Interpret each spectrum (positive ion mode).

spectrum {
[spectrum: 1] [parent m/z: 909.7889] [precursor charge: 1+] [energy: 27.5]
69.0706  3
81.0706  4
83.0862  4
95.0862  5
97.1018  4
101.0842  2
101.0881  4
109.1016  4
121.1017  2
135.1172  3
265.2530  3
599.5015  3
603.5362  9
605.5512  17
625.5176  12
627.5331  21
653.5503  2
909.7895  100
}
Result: Best ion formula, uncertain: C57H106NaO6+. Eluted at 1341 s.
Peaks:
  m/z 69.0706 C5H9+
  m/z 81.0706 C6H9+
  m/z 83.0862 C6H11+
  m/z 95.0862 C7H11+
  m/z 97.1018 C7H13+
  m/z 109.1016 C8H13+
  m/z 121.1017 C9H13+
  m/z 135.1172 C10H15+
  m/z 265.2530 C18H33O+
  m/z 625.5176 C39H70NaO4+
  m/z 627.5331 C39H72NaO4+
  m/z 653.5503 C41H74NaO4+
  m/z 909.7895 C57H106NaO6+ precursor

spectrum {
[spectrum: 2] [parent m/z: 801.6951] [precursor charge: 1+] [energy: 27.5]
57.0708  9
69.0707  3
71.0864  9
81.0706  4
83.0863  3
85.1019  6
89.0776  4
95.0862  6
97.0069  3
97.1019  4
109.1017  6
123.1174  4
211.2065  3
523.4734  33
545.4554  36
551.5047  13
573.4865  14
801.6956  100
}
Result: Ion C49H94NaO6+, likely [M+Na]+ of C49H94O6; structure open. Class: Glycerolipids. Eluted at 1243 s.
Peaks:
  m/z 57.0708 C4H9+
  m/z 69.0707 C5H9+
  m/z 71.0864 C5H11+
  m/z 81.0706 C6H9+
  m/z 83.0863 C6H11+
  m/z 85.1019 C6H13+
  m/z 95.0862 C7H11+
  m/z 97.1019 C7H13+
  m/z 109.1017 C8H13+
  m/z 123.1174 C9H15+
  m/z 211.2065 C14H27O+
  m/z 545.4554 C33H62NaO4+
  m/z 573.4865 C35H66NaO4+
  m/z 801.6956 C49H94NaO6+ precursor

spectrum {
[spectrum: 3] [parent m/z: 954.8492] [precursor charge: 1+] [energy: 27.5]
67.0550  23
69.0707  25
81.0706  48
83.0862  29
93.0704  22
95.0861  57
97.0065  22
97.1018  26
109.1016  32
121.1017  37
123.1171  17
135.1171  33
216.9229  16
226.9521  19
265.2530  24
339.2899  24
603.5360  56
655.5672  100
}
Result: Lipid: TG 58:5 (C61H108O6, [M+NH4]+). Eluted at 1291 s.
Peaks:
  m/z 67.0550 C5H7+
  m/z 69.0707 C5H9+
  m/z 81.0706 C6H9+
  m/z 83.0862 C6H11+
  m/z 93.0704 C7H9+
  m/z 95.0861 C7H11+
  m/z 97.1018 C7H13+
  m/z 109.1016 C8H13+
  m/z 121.1017 C9H13+
  m/z 123.1171 C9H15+
  m/z 135.1171 C10H15+
  m/z 265.2530 C18H33O+
  m/z 339.2899 C21H39O3+
  m/z 603.5360 C39H71O4+
  m/z 655.5672 C43H75O4+

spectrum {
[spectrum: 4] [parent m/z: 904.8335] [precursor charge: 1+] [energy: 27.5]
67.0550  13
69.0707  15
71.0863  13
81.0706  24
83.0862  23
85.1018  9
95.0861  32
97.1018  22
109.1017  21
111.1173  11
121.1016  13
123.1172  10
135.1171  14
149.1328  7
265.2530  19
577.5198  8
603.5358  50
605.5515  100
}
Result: Lipid: TG 54:2 (C57H106O6, [M+NH4]+). Eluted at 1344 s.
Peaks:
  m/z 67.0550 C5H7+
  m/z 69.0707 C5H9+
  m/z 71.0863 C5H11+
  m/z 81.0706 C6H9+
  m/z 83.0862 C6H11+
  m/z 85.1018 C6H13+
  m/z 95.0861 C7H11+
  m/z 97.1018 C7H13+
  m/z 109.1017 C8H13+
  m/z 111.1173 C8H15+
  m/z 121.1016 C9H13+
  m/z 123.1172 C9H15+
  m/z 135.1171 C10H15+
  m/z 149.1328 C11H17+
  m/z 265.2530 C18H33O+
  m/z 577.5198 C37H69O4+
  m/z 603.5358 C39H71O4+
  m/z 605.5515 C39H73O4+

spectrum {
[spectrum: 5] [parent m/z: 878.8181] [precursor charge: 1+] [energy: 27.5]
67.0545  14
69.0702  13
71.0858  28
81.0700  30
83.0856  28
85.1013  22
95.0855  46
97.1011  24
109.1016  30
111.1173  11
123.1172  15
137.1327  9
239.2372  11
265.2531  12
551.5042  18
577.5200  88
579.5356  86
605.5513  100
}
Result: [M+NH4]+ of TG 52:1, C55H104O6 (rule-based lipid annotation). Eluted at 1351 s.
Peaks:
  m/z 67.0545 C5H7+
  m/z 69.0702 C5H9+
  m/z 71.0858 C5H11+
  m/z 81.0700 C6H9+
  m/z 83.0856 C6H11+
  m/z 85.1013 C6H13+
  m/z 95.0855 C7H11+
  m/z 97.1011 C7H13+
  m/z 109.1016 C8H13+
  m/z 111.1173 C8H15+
  m/z 123.1172 C9H15+
  m/z 137.1327 C10H17+
  m/z 239.2372 C16H31O+
  m/z 265.2531 C18H33O+
  m/z 551.5042 C35H67O4+
  m/z 577.5200 C37H69O4+
  m/z 579.5356 C37H71O4+
  m/z 605.5513 C39H73O4+

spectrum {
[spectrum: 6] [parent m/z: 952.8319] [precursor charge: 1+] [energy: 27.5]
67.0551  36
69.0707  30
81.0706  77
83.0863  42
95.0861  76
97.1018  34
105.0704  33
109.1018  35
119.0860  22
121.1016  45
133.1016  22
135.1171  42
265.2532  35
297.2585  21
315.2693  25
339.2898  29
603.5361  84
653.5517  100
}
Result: Level 3: TG 58:6 | C61H106O6 | [M+NH4]+. Eluted at 1238 s.
Peaks:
  m/z 67.0551 C5H7+
  m/z 69.0707 C5H9+
  m/z 81.0706 C6H9+
  m/z 83.0863 C6H11+
  m/z 95.0861 C7H11+
  m/z 97.1018 C7H13+
  m/z 105.0704 C8H9+
  m/z 109.1018 C8H13+
  m/z 119.0860 C9H11+
  m/z 121.1016 C9H13+
  m/z 133.1016 C10H13+
  m/z 135.1171 C10H15+
  m/z 265.2532 C18H33O+
  m/z 297.2585 C22H33+
  m/z 315.2693 C22H35O+
  m/z 339.2898 C21H39O3+
  m/z 603.5361 C39H71O4+
  m/z 653.5517 C43H73O4+

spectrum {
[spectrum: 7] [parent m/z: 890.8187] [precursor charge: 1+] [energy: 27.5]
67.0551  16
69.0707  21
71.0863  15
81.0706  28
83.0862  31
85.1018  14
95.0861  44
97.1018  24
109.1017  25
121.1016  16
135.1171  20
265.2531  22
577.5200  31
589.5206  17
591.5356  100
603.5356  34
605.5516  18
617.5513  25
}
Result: Level 3: TG 53:2 | C56H104O6 | [M+NH4]+. Eluted at 1317 s.
Peaks:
  m/z 67.0551 C5H7+
  m/z 69.0707 C5H9+
  m/z 71.0863 C5H11+
  m/z 81.0706 C6H9+
  m/z 83.0862 C6H11+
  m/z 85.1018 C6H13+
  m/z 95.0861 C7H11+
  m/z 97.1018 C7H13+
  m/z 109.1017 C8H13+
  m/z 121.1016 C9H13+
  m/z 135.1171 C10H15+
  m/z 265.2531 C18H33O+
  m/z 577.5200 C37H69O4+
  m/z 589.5206 C38H69O4+
  m/z 591.5356 C38H71O4+
  m/z 603.5356 C39H71O4+
  m/z 605.5516 C39H73O4+
  m/z 617.5513 C40H73O4+

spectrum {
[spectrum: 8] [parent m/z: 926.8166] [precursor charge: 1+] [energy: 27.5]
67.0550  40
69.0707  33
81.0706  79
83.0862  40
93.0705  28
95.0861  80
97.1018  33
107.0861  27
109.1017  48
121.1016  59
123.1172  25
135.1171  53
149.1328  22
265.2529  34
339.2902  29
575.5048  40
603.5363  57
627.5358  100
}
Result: triacylglycerol; TG 56:5; C59H104O6; [M+NH4]+. Eluted at 1231 s.
Peaks:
  m/z 67.0550 C5H7+
  m/z 69.0707 C5H9+
  m/z 81.0706 C6H9+
  m/z 83.0862 C6H11+
  m/z 93.0705 C7H9+
  m/z 95.0861 C7H11+
  m/z 97.1018 C7H13+
  m/z 107.0861 C8H11+
  m/z 109.1017 C8H13+
  m/z 121.1016 C9H13+
  m/z 123.1172 C9H15+
  m/z 135.1171 C10H15+
  m/z 149.1328 C11H17+
  m/z 265.2529 C18H33O+
  m/z 339.2902 C21H39O3+
  m/z 575.5048 C37H67O4+
  m/z 603.5363 C39H71O4+
  m/z 627.5358 C41H71O4+

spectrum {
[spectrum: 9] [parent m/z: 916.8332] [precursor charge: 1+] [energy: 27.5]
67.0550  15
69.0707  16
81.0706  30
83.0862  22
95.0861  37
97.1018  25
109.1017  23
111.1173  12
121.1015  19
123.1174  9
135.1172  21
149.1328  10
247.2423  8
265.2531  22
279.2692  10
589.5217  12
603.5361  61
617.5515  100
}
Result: [M+NH4]+ of TG 55:3, C58H106O6 (rule-based lipid annotation). Eluted at 1294 s.
Peaks:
  m/z 67.0550 C5H7+
  m/z 69.0707 C5H9+
  m/z 81.0706 C6H9+
  m/z 83.0862 C6H11+
  m/z 95.0861 C7H11+
  m/z 97.1018 C7H13+
  m/z 109.1017 C8H13+
  m/z 111.1173 C8H15+
  m/z 121.1015 C9H13+
  m/z 123.1174 C9H15+
  m/z 135.1172 C10H15+
  m/z 149.1328 C11H17+
  m/z 247.2423 C18H31+
  m/z 265.2531 C18H33O+
  m/z 279.2692 C19H35O+
  m/z 589.5217 C38H69O4+
  m/z 603.5361 C39H71O4+
  m/z 617.5515 C40H73O4+

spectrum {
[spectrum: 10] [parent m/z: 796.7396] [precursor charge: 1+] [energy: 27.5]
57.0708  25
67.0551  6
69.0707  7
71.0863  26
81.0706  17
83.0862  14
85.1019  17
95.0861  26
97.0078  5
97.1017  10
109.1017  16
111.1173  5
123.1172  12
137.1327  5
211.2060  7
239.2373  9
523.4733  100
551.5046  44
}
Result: triacylglycerol; TG 46:0; C49H94O6; [M+NH4]+. Eluted at 1239 s.
Peaks:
  m/z 57.0708 C4H9+
  m/z 67.0551 C5H7+
  m/z 69.0707 C5H9+
  m/z 71.0863 C5H11+
  m/z 81.0706 C6H9+
  m/z 83.0862 C6H11+
  m/z 85.1019 C6H13+
  m/z 95.0861 C7H11+
  m/z 97.1017 C7H13+
  m/z 109.1017 C8H13+
  m/z 111.1173 C8H15+
  m/z 123.1172 C9H15+
  m/z 137.1327 C10H17+
  m/z 211.2060 C14H27O+
  m/z 239.2373 C16H31O+
  m/z 523.4733 C33H63O4+
  m/z 551.5046 C35H67O4+

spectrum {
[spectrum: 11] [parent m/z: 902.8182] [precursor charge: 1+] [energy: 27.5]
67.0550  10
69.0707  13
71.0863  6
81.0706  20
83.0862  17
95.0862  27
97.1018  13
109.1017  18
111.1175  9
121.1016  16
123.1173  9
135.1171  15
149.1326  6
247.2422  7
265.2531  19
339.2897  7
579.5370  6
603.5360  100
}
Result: [M+NH4]+ of TG 54:3, C57H104O6 (rule-based lipid annotation). Eluted at 1337 s.
Peaks:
  m/z 67.0550 C5H7+
  m/z 69.0707 C5H9+
  m/z 71.0863 C5H11+
  m/z 81.0706 C6H9+
  m/z 83.0862 C6H11+
  m/z 95.0862 C7H11+
  m/z 97.1018 C7H13+
  m/z 109.1017 C8H13+
  m/z 111.1175 C8H15+
  m/z 121.1016 C9H13+
  m/z 123.1173 C9H15+
  m/z 135.1171 C10H15+
  m/z 149.1326 C11H17+
  m/z 247.2422 C18H31+
  m/z 265.2531 C18H33O+
  m/z 339.2897 C21H39O3+
  m/z 579.5370 C37H71O4+
  m/z 603.5360 C39H71O4+

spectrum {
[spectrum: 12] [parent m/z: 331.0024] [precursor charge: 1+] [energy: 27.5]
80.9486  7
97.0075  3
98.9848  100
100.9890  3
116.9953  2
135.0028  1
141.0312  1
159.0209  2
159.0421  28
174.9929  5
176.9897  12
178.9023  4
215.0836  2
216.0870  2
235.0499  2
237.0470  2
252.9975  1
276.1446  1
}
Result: Not annotated. Eluted at 1275 s.

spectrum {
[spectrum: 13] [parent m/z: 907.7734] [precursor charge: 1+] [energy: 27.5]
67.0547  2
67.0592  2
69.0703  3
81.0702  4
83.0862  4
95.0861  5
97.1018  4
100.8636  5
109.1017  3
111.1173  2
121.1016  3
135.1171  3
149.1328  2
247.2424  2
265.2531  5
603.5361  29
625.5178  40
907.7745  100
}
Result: Level 3: C57H104O6 | [M+Na]+ | TG 54:3 or isomer. Sum composition; the individual chains are not resolved. Eluted at 1273 s.
Peaks:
  m/z 69.0703 C5H9+
  m/z 81.0702 C6H9+
  m/z 83.0862 C6H11+
  m/z 95.0861 C7H11+
  m/z 97.1018 C7H13+
  m/z 109.1017 C8H13+
  m/z 111.1173 C8H15+
  m/z 121.1016 C9H13+
  m/z 135.1171 C10H15+
  m/z 149.1328 C11H17+
  m/z 247.2424 C18H31+
  m/z 265.2531 C18H33O+
  m/z 625.5178 C39H70NaO4+
  m/z 907.7745 C57H104NaO6+ precursor

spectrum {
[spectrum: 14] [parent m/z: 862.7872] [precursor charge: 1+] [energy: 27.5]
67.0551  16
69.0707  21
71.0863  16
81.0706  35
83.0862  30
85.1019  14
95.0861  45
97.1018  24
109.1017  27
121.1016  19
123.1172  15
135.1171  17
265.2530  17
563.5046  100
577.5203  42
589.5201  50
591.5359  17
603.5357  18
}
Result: Lipid: TG 51:2 (C54H100O6, [M+NH4]+). Sum composition; the individual chains are not resolved. Eluted at 1249 s.
Peaks:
  m/z 67.0551 C5H7+
  m/z 69.0707 C5H9+
  m/z 71.0863 C5H11+
  m/z 81.0706 C6H9+
  m/z 83.0862 C6H11+
  m/z 85.1019 C6H13+
  m/z 95.0861 C7H11+
  m/z 97.1018 C7H13+
  m/z 109.1017 C8H13+
  m/z 121.1016 C9H13+
  m/z 123.1172 C9H15+
  m/z 135.1171 C10H15+
  m/z 265.2530 C18H33O+
  m/z 563.5046 C36H67O4+
  m/z 577.5203 C37H69O4+
  m/z 589.5201 C38H69O4+
  m/z 591.5359 C38H71O4+
  m/z 603.5357 C39H71O4+

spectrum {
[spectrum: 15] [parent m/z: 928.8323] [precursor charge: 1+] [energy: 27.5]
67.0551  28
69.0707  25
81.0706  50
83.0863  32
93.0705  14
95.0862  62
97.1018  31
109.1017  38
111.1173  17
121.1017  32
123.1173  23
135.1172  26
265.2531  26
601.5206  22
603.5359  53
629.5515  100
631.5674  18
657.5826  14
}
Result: Level 3: TG 56:4 | C59H106O6 | [M+NH4]+. Eluted at 1274 s.
Peaks:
  m/z 67.0551 C5H7+
  m/z 69.0707 C5H9+
  m/z 81.0706 C6H9+
  m/z 83.0863 C6H11+
  m/z 93.0705 C7H9+
  m/z 95.0862 C7H11+
  m/z 97.1018 C7H13+
  m/z 109.1017 C8H13+
  m/z 111.1173 C8H15+
  m/z 121.1017 C9H13+
  m/z 123.1173 C9H15+
  m/z 135.1172 C10H15+
  m/z 265.2531 C18H33O+
  m/z 601.5206 C39H69O4+
  m/z 603.5359 C39H71O4+
  m/z 629.5515 C41H73O4+
  m/z 631.5674 C41H75O4+
  m/z 657.5826 C43H77O4+

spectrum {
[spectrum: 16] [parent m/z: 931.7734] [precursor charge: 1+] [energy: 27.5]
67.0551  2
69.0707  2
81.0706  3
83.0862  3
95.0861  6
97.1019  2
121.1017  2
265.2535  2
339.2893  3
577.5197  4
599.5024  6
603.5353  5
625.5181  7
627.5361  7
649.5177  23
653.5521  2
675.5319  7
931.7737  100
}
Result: Ion C59H104NaO6+, likely [M+Na]+ of C59H104O6; structure open. Class: Glycerolipids. Eluted at 1247 s.
Peaks:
  m/z 67.0551 C5H7+
  m/z 69.0707 C5H9+
  m/z 81.0706 C6H9+
  m/z 83.0862 C6H11+
  m/z 95.0861 C7H11+
  m/z 97.1019 C7H13+
  m/z 121.1017 C9H13+
  m/z 265.2535 C18H33O+
  m/z 339.2893 C19H40NaO3+
  m/z 599.5024 C37H68NaO4+
  m/z 625.5181 C39H70NaO4+
  m/z 649.5177 C41H70NaO4+
  m/z 931.7737 C59H104NaO6+ precursor

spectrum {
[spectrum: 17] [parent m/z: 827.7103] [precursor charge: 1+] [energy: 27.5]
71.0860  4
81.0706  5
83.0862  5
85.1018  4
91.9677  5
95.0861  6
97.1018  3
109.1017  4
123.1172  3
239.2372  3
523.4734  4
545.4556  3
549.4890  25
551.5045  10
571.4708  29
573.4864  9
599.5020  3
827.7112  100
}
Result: Ion C51H96NaO6+, likely [M+Na]+ of C51H96O6; structure open. Eluted at 1236 s.
Peaks:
  m/z 71.0860 C5H11+
  m/z 81.0706 C6H9+
  m/z 83.0862 C6H11+
  m/z 85.1018 C6H13+
  m/z 95.0861 C7H11+
  m/z 97.1018 C7H13+
  m/z 109.1017 C8H13+
  m/z 123.1172 C9H15+
  m/z 239.2372 C16H31O+
  m/z 545.4556 C33H62NaO4+
  m/z 571.4708 C35H64NaO4+
  m/z 573.4864 C35H66NaO4+
  m/z 599.5020 C37H68NaO4+
  m/z 827.7112 C51H96NaO6+ precursor

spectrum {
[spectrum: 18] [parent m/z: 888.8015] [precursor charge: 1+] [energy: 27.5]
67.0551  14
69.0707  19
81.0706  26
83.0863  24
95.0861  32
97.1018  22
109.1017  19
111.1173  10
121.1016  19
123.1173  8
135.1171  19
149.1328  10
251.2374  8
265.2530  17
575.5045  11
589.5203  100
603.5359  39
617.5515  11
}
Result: Lipid: TG 53:3 (C56H102O6, [M+NH4]+). Eluted at 1244 s.
Peaks:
  m/z 67.0551 C5H7+
  m/z 69.0707 C5H9+
  m/z 81.0706 C6H9+
  m/z 83.0863 C6H11+
  m/z 95.0861 C7H11+
  m/z 97.1018 C7H13+
  m/z 109.1017 C8H13+
  m/z 111.1173 C8H15+
  m/z 121.1016 C9H13+
  m/z 123.1173 C9H15+
  m/z 135.1171 C10H15+
  m/z 149.1328 C11H17+
  m/z 251.2374 C17H31O+
  m/z 265.2530 C18H33O+
  m/z 575.5045 C37H67O4+
  m/z 589.5203 C38H69O4+
  m/z 603.5359 C39H71O4+
  m/z 617.5515 C40H73O4+

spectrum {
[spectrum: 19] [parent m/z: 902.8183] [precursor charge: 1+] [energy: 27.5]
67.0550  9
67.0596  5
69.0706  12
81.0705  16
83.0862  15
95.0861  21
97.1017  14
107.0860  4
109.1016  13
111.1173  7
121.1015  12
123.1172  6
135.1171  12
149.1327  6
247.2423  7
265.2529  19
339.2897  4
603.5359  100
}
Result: Level 3: TG 54:3 | C57H104O6 | [M+NH4]+. Eluted at 1268 s.
Peaks:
  m/z 67.0550 C5H7+
  m/z 69.0706 C5H9+
  m/z 81.0705 C6H9+
  m/z 83.0862 C6H11+
  m/z 95.0861 C7H11+
  m/z 97.1017 C7H13+
  m/z 109.1016 C8H13+
  m/z 111.1173 C8H15+
  m/z 121.1015 C9H13+
  m/z 123.1172 C9H15+
  m/z 135.1171 C10H15+
  m/z 149.1327 C11H17+
  m/z 247.2423 C18H31+
  m/z 265.2529 C18H33O+
  m/z 339.2897 C21H39O3+
  m/z 603.5359 C39H71O4+

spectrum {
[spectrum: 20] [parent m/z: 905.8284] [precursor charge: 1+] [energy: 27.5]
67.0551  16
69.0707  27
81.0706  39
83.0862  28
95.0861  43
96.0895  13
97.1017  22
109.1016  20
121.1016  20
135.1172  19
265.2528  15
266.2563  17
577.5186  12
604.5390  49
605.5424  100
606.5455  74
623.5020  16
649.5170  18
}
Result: Composition C56H109N2O6+; not identified further. This ion alone may not settle the call. Eluted at 1266 s.
Peaks:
  m/z 67.0551 C5H7+
  m/z 69.0707 C5H9+
  m/z 81.0706 C6H9+
  m/z 83.0862 C6H11+
  m/z 95.0861 C7H11+
  m/z 97.1017 C7H13+
  m/z 109.1016 C8H13+
  m/z 121.1016 C9H13+
  m/z 135.1172 C10H15+
  m/z 265.2528 C18H33O+
  m/z 577.5186 C32H69N2O6+
  m/z 605.5424 C38H71NO4+•
  m/z 623.5020 C36H67N2O6+

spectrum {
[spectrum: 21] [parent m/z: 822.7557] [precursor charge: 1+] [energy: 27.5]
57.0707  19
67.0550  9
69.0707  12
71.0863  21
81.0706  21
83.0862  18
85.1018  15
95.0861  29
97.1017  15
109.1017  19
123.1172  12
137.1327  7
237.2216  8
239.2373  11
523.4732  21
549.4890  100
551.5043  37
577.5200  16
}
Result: [M+NH4]+ of TG 48:1, C51H96O6 (rule-based lipid annotation). Eluted at 1230 s.
Peaks:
  m/z 57.0707 C4H9+
  m/z 67.0550 C5H7+
  m/z 69.0707 C5H9+
  m/z 71.0863 C5H11+
  m/z 81.0706 C6H9+
  m/z 83.0862 C6H11+
  m/z 85.1018 C6H13+
  m/z 95.0861 C7H11+
  m/z 97.1017 C7H13+
  m/z 109.1017 C8H13+
  m/z 123.1172 C9H15+
  m/z 137.1327 C10H17+
  m/z 237.2216 C16H29O+
  m/z 239.2373 C16H31O+
  m/z 523.4732 C33H63O4+
  m/z 549.4890 C35H65O4+
  m/z 551.5043 C35H67O4+
  m/z 577.5200 C37H69O4+

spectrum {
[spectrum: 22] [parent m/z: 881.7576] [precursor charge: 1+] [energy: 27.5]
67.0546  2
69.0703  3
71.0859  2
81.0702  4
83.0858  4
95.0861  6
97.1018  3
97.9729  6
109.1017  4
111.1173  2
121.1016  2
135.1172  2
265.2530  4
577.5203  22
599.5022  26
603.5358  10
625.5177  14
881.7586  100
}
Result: Ion C55H102NaO6+, likely [M+Na]+ of C55H102O6; structure open. Class: Glycerolipids. Eluted at 1284 s.
Peaks:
  m/z 67.0546 C5H7+
  m/z 69.0703 C5H9+
  m/z 71.0859 C5H11+
  m/z 81.0702 C6H9+
  m/z 83.0858 C6H11+
  m/z 95.0861 C7H11+
  m/z 97.1018 C7H13+
  m/z 109.1017 C8H13+
  m/z 111.1173 C8H15+
  m/z 121.1016 C9H13+
  m/z 135.1172 C10H15+
  m/z 265.2530 C18H33O+
  m/z 599.5022 C37H68NaO4+
  m/z 625.5177 C39H70NaO4+
  m/z 881.7586 C55H102NaO6+ precursor

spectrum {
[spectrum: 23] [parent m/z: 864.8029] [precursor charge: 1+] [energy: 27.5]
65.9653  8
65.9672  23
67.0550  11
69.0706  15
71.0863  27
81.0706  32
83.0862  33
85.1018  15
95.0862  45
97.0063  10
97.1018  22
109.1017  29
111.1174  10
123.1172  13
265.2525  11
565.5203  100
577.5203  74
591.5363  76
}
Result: Level 3: TG 51:1 | C54H102O6 | [M+NH4]+. Eluted at 1302 s.
Peaks:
  m/z 67.0550 C5H7+
  m/z 69.0706 C5H9+
  m/z 71.0863 C5H11+
  m/z 81.0706 C6H9+
  m/z 83.0862 C6H11+
  m/z 85.1018 C6H13+
  m/z 95.0862 C7H11+
  m/z 97.1018 C7H13+
  m/z 109.1017 C8H13+
  m/z 111.1174 C8H15+
  m/z 123.1172 C9H15+
  m/z 565.5203 C36H69O4+
  m/z 577.5203 C37H69O4+
  m/z 591.5363 C38H71O4+

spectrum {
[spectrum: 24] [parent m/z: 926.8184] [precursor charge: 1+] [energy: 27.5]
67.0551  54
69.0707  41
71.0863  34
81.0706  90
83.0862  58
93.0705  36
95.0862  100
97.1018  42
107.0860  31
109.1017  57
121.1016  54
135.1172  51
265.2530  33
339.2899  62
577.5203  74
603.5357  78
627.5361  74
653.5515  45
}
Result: Lipid: TG 56:5 (C59H104O6, [M+NH4]+). Eluted at 1252 s.
Peaks:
  m/z 67.0551 C5H7+
  m/z 69.0707 C5H9+
  m/z 71.0863 C5H11+
  m/z 81.0706 C6H9+
  m/z 83.0862 C6H11+
  m/z 93.0705 C7H9+
  m/z 95.0862 C7H11+
  m/z 97.1018 C7H13+
  m/z 107.0860 C8H11+
  m/z 109.1017 C8H13+
  m/z 121.1016 C9H13+
  m/z 135.1172 C10H15+
  m/z 265.2530 C18H33O+
  m/z 339.2899 C21H39O3+
  m/z 577.5203 C37H69O4+
  m/z 603.5357 C39H71O4+
  m/z 627.5361 C41H71O4+
  m/z 653.5515 C43H73O4+

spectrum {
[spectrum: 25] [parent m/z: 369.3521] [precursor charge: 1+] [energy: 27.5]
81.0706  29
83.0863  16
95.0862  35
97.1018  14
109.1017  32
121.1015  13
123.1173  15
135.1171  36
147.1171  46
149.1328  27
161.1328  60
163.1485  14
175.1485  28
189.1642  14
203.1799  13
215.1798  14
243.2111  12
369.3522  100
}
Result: Composition C27H45+; not identified further. Class: Steroids and steroid derivatives. Eluted at 1343 s.
Peaks:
  m/z 81.0706 C6H9+
  m/z 83.0863 C6H11+
  m/z 95.0862 C7H11+
  m/z 97.1018 C7H13+
  m/z 109.1017 C8H13+
  m/z 121.1015 C9H13+
  m/z 123.1173 C9H15+
  m/z 135.1171 C10H15+
  m/z 147.1171 C11H15+
  m/z 149.1328 C11H17+
  m/z 161.1328 C12H17+
  m/z 163.1485 C12H19+
  m/z 175.1485 C13H19+
  m/z 189.1642 C14H21+
  m/z 203.1799 C15H23+
  m/z 215.1798 C16H23+
  m/z 243.2111 C18H27+
  m/z 369.3522 C27H45+ precursor

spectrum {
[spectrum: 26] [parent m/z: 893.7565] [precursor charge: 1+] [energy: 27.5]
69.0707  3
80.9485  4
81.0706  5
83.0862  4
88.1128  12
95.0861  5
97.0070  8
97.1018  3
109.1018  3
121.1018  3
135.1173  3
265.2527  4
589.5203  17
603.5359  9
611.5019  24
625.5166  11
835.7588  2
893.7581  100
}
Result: Ion C56H102NaO6+, likely [M+Na]+ of C56H102O6; structure open. Eluted at 1239 s.
Peaks:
  m/z 69.0707 C5H9+
  m/z 81.0706 C6H9+
  m/z 83.0862 C6H11+
  m/z 95.0861 C7H11+
  m/z 97.1018 C7H13+
  m/z 109.1018 C8H13+
  m/z 121.1018 C9H13+
  m/z 135.1173 C10H15+
  m/z 611.5019 C38H68NaO4+
  m/z 835.7588 C56H99O4+
  m/z 893.7581 C56H102NaO6+ precursor

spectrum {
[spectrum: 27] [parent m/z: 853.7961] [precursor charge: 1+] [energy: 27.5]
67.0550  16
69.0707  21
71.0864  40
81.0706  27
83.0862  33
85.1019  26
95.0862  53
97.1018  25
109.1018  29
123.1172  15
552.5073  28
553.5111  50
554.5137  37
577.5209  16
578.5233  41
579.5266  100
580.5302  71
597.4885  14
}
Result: Composition C52H105N2O6+; not identified further. This ion alone may not settle the call. Eluted at 1293 s.
Peaks:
  m/z 67.0550 C5H7+
  m/z 69.0707 C5H9+
  m/z 71.0864 C5H11+
  m/z 81.0706 C6H9+
  m/z 83.0862 C6H11+
  m/z 85.1019 C6H13+
  m/z 95.0862 C7H11+
  m/z 97.1018 C7H13+
  m/z 109.1018 C8H13+
  m/z 123.1172 C9H15+

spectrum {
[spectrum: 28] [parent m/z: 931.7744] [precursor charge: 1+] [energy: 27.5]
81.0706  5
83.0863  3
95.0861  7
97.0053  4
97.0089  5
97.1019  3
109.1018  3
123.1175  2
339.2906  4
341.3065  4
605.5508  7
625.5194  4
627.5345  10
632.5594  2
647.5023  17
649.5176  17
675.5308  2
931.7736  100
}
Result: Ion C59H104NaO6+, likely [M+Na]+ of C59H104O6; structure open. Class: Glycerolipids. Eluted at 1275 s.
Peaks:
  m/z 81.0706 C6H9+
  m/z 83.0863 C6H11+
  m/z 95.0861 C7H11+
  m/z 97.1019 C7H13+
  m/z 109.1018 C8H13+
  m/z 123.1175 C9H15+
  m/z 339.2906 C21H39O3+
  m/z 341.3065 C21H41O3+
  m/z 605.5508 C37H74NaO4+
  m/z 625.5194 C39H70NaO4+
  m/z 627.5345 C39H72NaO4+
  m/z 647.5023 C41H68NaO4+
  m/z 649.5176 C41H70NaO4+
  m/z 931.7736 C59H104NaO6+ precursor

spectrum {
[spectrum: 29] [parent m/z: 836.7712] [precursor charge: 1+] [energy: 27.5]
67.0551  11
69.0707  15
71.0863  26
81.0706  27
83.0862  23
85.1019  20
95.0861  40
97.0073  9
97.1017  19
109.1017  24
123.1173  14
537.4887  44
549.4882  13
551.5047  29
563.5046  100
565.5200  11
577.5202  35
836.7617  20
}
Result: Level 3: TG 49:1 | C52H98O6 | [M+NH4]+. Sum composition; the individual chains are not resolved. Eluted at 1263 s.
Peaks:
  m/z 67.0551 C5H7+
  m/z 69.0707 C5H9+
  m/z 71.0863 C5H11+
  m/z 81.0706 C6H9+
  m/z 83.0862 C6H11+
  m/z 85.1019 C6H13+
  m/z 95.0861 C7H11+
  m/z 97.1017 C7H13+
  m/z 109.1017 C8H13+
  m/z 123.1173 C9H15+
  m/z 537.4887 C34H65O4+
  m/z 551.5047 C35H67O4+
  m/z 563.5046 C36H67O4+
  m/z 565.5200 C36H69O4+
  m/z 577.5202 C37H69O4+

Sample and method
Sample origin: Homo sapiens
MS platform: Thermo Q Exactive Orbitrap
Run details: time: day 6; strain: TERT-hWA; treatment: adipogenic differentiation cocktail; method: hexane phase; reversed phase C18; positive mode; extract: hexane phase; material: Adipocyte spheroids
Data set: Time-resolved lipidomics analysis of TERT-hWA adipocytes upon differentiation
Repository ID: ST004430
